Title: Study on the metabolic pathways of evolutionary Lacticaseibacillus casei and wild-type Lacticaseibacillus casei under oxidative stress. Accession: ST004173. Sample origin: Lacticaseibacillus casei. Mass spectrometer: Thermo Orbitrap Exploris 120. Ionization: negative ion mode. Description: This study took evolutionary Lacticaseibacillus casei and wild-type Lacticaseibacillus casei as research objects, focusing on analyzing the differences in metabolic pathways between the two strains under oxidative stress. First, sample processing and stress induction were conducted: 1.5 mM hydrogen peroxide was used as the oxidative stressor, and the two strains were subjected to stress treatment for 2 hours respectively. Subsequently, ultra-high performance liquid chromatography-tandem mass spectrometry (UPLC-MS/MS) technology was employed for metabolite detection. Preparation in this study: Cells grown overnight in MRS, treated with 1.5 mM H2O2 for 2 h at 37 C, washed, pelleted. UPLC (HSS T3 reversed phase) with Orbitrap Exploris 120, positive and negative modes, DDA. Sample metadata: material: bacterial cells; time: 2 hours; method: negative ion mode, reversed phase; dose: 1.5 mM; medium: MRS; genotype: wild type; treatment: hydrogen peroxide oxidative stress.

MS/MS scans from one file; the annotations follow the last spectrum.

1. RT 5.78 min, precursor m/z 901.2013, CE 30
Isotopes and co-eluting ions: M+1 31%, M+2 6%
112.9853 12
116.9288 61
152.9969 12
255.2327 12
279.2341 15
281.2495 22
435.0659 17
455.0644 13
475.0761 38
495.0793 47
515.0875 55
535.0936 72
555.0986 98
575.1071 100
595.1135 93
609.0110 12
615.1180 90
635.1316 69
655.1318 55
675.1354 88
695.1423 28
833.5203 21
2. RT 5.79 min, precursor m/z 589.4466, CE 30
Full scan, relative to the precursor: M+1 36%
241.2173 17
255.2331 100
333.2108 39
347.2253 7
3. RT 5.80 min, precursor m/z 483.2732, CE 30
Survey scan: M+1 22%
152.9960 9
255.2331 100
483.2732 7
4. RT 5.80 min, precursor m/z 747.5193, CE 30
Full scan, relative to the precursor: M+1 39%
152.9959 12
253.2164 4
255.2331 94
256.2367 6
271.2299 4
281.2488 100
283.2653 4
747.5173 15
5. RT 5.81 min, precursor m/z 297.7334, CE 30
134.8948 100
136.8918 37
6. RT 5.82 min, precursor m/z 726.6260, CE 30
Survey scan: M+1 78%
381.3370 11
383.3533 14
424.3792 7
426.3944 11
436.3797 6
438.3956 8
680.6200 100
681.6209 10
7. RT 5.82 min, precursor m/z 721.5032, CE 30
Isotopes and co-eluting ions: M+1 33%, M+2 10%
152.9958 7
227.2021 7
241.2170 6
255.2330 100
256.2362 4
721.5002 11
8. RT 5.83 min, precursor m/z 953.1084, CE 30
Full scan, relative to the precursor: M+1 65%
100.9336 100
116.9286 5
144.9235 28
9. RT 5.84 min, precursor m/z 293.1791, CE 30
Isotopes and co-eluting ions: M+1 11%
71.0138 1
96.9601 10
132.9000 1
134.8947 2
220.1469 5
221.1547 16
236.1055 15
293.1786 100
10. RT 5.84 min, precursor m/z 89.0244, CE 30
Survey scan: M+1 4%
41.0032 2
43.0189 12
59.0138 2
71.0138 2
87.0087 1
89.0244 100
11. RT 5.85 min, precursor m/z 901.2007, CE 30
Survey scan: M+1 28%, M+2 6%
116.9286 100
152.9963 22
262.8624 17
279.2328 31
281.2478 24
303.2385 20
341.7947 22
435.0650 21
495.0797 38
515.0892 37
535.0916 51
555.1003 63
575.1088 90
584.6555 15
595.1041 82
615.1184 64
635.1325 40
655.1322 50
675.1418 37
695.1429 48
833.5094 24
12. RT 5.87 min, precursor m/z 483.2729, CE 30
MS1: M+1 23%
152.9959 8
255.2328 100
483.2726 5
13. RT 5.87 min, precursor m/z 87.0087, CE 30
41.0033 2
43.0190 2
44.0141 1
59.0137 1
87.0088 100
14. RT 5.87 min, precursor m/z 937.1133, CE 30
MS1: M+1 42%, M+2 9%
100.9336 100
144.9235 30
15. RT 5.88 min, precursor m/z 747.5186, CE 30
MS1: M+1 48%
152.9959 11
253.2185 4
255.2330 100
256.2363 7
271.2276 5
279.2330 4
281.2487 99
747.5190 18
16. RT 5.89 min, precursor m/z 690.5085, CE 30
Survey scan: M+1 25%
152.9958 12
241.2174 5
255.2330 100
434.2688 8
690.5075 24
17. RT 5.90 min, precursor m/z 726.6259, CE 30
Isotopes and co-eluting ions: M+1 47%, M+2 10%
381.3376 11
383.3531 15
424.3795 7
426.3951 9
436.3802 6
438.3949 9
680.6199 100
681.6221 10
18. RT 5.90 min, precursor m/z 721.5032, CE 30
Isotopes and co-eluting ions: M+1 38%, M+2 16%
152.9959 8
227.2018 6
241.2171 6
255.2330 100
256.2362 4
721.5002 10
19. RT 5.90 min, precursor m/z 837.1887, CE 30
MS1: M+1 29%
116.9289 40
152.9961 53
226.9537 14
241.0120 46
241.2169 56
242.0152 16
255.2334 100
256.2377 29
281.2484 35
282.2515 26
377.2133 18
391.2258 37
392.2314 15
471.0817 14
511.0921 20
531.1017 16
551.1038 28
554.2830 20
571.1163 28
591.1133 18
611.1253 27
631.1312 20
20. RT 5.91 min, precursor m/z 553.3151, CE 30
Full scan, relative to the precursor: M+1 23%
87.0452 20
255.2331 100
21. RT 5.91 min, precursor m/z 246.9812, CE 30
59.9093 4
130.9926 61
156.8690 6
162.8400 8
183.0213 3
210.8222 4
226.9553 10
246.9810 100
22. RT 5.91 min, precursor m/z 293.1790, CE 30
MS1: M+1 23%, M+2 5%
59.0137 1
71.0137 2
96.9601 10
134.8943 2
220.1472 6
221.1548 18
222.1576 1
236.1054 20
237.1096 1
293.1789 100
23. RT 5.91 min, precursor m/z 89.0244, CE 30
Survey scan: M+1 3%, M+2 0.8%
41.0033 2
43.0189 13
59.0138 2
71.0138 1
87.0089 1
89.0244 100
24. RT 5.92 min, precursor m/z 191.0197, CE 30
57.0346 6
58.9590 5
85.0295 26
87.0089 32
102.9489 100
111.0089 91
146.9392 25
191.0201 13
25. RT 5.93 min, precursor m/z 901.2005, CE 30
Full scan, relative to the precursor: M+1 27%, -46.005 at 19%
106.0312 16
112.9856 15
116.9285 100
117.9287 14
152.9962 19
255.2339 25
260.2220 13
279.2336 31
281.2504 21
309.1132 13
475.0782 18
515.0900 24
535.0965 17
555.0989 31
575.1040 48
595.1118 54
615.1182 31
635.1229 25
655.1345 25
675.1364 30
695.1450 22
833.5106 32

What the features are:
1 (901.2013): No annotation.
2 (589.4466): No confident match or formula.
3 (483.2732): [M-H]- of LPG 16:0, C22H45O9P (rule-based lipid annotation). The spectrum gives chain length, not branching or attachment site.
Assigned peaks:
  483.2732 = C22H44O9P- precursor
  255.2331 = C16H31O2-
  152.9960 = C3H6O5P-
4 (747.5193): Level 3: PG 16:0_18:1 | C40H77O10P | [M-H]-. Chain lengths come from the fragments; sn-positions and double-bond positions are open.
Assigned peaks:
  747.5173 = C40H76O10P- precursor
  281.2488 = C18H33O2-
  255.2331 = C16H31O2-
  253.2164 = C16H29O2-
  152.9959 = C3H6O5P-
5 (297.7334): Unassigned.
6 (726.6260): Ion formula C43H84NO7-; adduct and structure open. Likely class: Sphingolipids.
Assigned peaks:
  680.6200 = C42H82NO5-
  438.3956 = C27H52NO3-
  436.3797 = C27H50NO3-
  426.3944 = C26H52NO3-
  424.3792 = C26H50NO3-
  383.3533 = C24H47O3-
  381.3370 = C24H45O3-
7 (721.5032): Head-group and chain ions give phosphatidylglycerol (or its isomer BMP): PG 16:0_16:0, C38H75O10P, [M-H]-.
Assigned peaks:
  721.5002 = C38H74O10P- precursor
  255.2330 = C16H31O2-
  241.2170 = C15H29O2-
  227.2021 = C14H27O2-
  152.9958 = C3H6O5P-
8 (953.1084): Unknown.
9 (293.1791): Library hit: Myristyl sulfate; C14H30O4S; [M-H]-; CCCCCCCCCCCCCCOS(=O)(=O)O. Chain, branch and double-bond positions are not determined.
Assigned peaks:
  293.1786 = C14H29O4S- precursor
  221.1547 = C14H21O2-
  96.9601 = HO4S-
  71.0138 = C3H3O2-
10 (89.0244): Ion formula C3H5O3-; adduct and structure open. Possibly formed in the source.
Assigned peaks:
  89.0244 = C3H5O3- precursor
  71.0138 = C3H3O2-
  59.0138 = C2H3O2-
  43.0189 = C2H3O-
  41.0032 = C2HO-
11 (901.2007): Not annotated.
12 (483.2729): lysophosphatidylglycerol; LPG 16:0; C22H45O9P; [M-H]-. Branching and the place of the chain on the backbone are not determined.
Assigned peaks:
  483.2726 = C22H44O9P- precursor
  255.2328 = C16H31O2-
  152.9959 = C3H6O5P-
13 (87.0087): Ion formula C3H3O3-; adduct and structure open.
Assigned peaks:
  87.0088 = C3H3O3- precursor
  59.0137 = C2H3O2-
  43.0190 = C2H3O-
  41.0033 = C2HO-
14 (937.1133): Unassigned.
15 (747.5186): [M-H]- of PG 16:0_18:1, C40H77O10P (rule-based lipid annotation).
Assigned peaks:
  747.5190 = C40H76O10P- precursor
  281.2487 = C18H33O2-
  279.2330 = C18H31O2-
  271.2276 = C16H31O3-
  255.2330 = C16H31O2-
  152.9959 = C3H6O5P-
16 (690.5085): Ion formula C37H73NO8P-; adduct and structure open. Likely class: Glycerophospholipids.
Assigned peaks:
  690.5075 = C37H73NO8P- precursor
  434.2688 = C21H41NO6P-
  255.2330 = C16H31O2-
  241.2174 = C15H29O2-
  152.9958 = C3H6O5P-
17 (726.6259): Ion formula C43H84NO7-; adduct and structure open. Likely class: Sphingolipids.
Assigned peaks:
  680.6199 = C42H82NO5-
  438.3949 = C27H52NO3-
  436.3802 = C27H50NO3-
  426.3951 = C26H52NO3-
  424.3795 = C26H50NO3-
  383.3531 = C24H47O3-
  381.3376 = C24H45O3-
18 (721.5032): Lipid: PG 16:0_16:0 (C38H75O10P, [M-H]-). The spectrum gives chain length, not branching or attachment site.
Assigned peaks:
  721.5002 = C38H74O10P- precursor
  255.2330 = C16H31O2-
  241.2171 = C15H29O2-
  227.2018 = C14H27O2-
  152.9959 = C3H6O5P-
19 (837.1887): Unassigned.
20 (553.3151): Ion formula C26H50O10P-; adduct and structure open. Likely class: Glycerophospholipids.
Assigned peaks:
  255.2331 = C16H31O2-
  87.0452 = C4H7O2-
21 (246.9812): Not annotated.
22 (293.1790): [M-H]-, C14H30O4S, CCCCCCCCCCCCCCOS(=O)(=O)O, Myristyl sulfate [level 2] Chain isomers are possible. (Organic acids and derivatives / Organic sulfuric acids and derivatives).
Assigned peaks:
  293.1789 = C14H29O4S- precursor
  221.1548 = C14H21O2-
  96.9601 = HO4S-
  71.0137 = C3H3O2-
  59.0137 = C2H3O2-
23 (89.0244): Ion formula C3H5O3-; adduct and structure open. Possibly formed in the source.
Assigned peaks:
  89.0244 = C3H5O3- precursor
  71.0138 = C3H3O2-
  59.0138 = C2H3O2-
  43.0189 = C2H3O-
  41.0033 = C2HO-
24 (191.0197): [M-H]-, C6H8O7, O=C(O)CC(O)(CC(=O)O)C(=O)O, Citric acid [level 2] No standard was run, so an isomer is possible. (Carboxylic acids and derivatives).
Assigned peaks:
  191.0201 = C6H7O7- precursor
  111.0089 = C5H3O3-
  87.0089 = C3H3O3-
  85.0295 = C4H5O2-
  57.0346 = C3H5O-
25 (901.2005): No annotation.
